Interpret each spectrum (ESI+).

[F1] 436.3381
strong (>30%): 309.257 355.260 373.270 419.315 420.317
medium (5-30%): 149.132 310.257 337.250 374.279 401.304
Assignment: Likely formula C26H42O4 ([M+NH4]+, ion C26H46NO4+). Estimated probability 0.94. RT 488 s.
Assigned peaks: m/z 149.132 C11H17+; m/z 309.257 C23H33+; m/z 337.250 C24H33O+ (C2H13NO3 lost); m/z 355.260 C24H35O2+ (C2H11NO2 lost); m/z 373.270 C24H37O3+ (C2H9NO lost); m/z 401.304 C26H41O3+ (H2O + NH3 lost); m/z 419.315 C26H43O4+ (NH3 lost)
Chance of each structure for C26H42O4 [M+NH4]+: CCOC(=O)CCC(C)C1CCC2C3CCC4CC(O)CCC4(C)C3CC(=O)C12C (in silico), p=0.10; something else, p=0.90

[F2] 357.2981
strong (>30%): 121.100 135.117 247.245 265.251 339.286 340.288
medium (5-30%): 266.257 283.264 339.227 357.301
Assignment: Ion formula C21H41O4+; adduct and structure open. Estimated probability 1.00. RT 495 s.
Assigned peaks: m/z 121.100 C9H13+; m/z 135.117 C10H15+; m/z 265.251 C18H33O+ (C3H8O3 lost); m/z 283.264 C18H35O2+ (C3H6O2 lost); m/z 339.286 C21H39O3+ (H2O lost); m/z 357.301 C21H41O4+ (precursor)

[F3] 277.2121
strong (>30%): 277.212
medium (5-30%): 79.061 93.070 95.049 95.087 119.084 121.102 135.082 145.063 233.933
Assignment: Ion formula C16H30NaO2+; adduct and structure open. Another ion of the same compound would help confirm this. Estimated probability 0.96. RT 572 s.
Assigned peaks: m/z 93.070 C7H9+; m/z 95.049 C6H7O+; m/z 95.087 C7H11+; m/z 121.102 C9H13+; m/z 277.212 C16H30NaO2+ (precursor)

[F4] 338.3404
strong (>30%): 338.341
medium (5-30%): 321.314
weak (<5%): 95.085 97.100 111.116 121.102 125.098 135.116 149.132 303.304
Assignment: Ion formula C22H44NO+; adduct and structure open. Estimated probability 1.00. RT 691 s.
Assigned peaks: m/z 95.085 C7H11+; m/z 97.100 C7H13+; m/z 111.116 C8H15+; m/z 121.102 C9H13+; m/z 135.116 C10H15+; m/z 149.132 C11H17+; m/z 303.304 C22H39+ (H2O + NH3 lost); m/z 321.314 C22H41O+ (NH3 lost); m/z 338.341 C22H44NO+ (precursor)

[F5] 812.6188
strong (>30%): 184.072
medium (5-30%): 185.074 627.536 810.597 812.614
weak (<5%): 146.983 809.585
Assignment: Likely formula C46H86NO8P ([M+H]+, ion C46H87NO8P+). Class: Glycerophospholipids. Estimated probability 0.96. RT 754 s.
Assigned peaks: m/z 146.983 C4H4O4P+; m/z 184.072 C5H15NO4P+; m/z 627.536 C41H71O4+; m/z 812.614 C46H87NO8P+ (precursor)

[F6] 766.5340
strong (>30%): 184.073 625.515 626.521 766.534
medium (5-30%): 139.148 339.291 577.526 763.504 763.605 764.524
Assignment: Ion formula C43H77NO8P+; adduct and structure open. Estimated probability 0.96. RT 799 s.
Assigned peaks: m/z 139.148 C10H19+; m/z 625.515 C41H69O4+; m/z 626.521 C37H73NO4P+; m/z 766.534 C43H77NO8P+ (precursor)

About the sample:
Species: Mus musculus
Instrument: maXis
Preparation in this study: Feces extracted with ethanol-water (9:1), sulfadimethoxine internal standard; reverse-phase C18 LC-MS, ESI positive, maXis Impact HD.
Antibiotics: none
Time: 11 months
Genotype: wild type
Health: NASH, obesity, HCC
Extract: ethanol-water (9:1)
Method: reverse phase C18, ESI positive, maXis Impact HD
Treatment: high-fat diet
Material: feces
Strain: C57Bl/6
Data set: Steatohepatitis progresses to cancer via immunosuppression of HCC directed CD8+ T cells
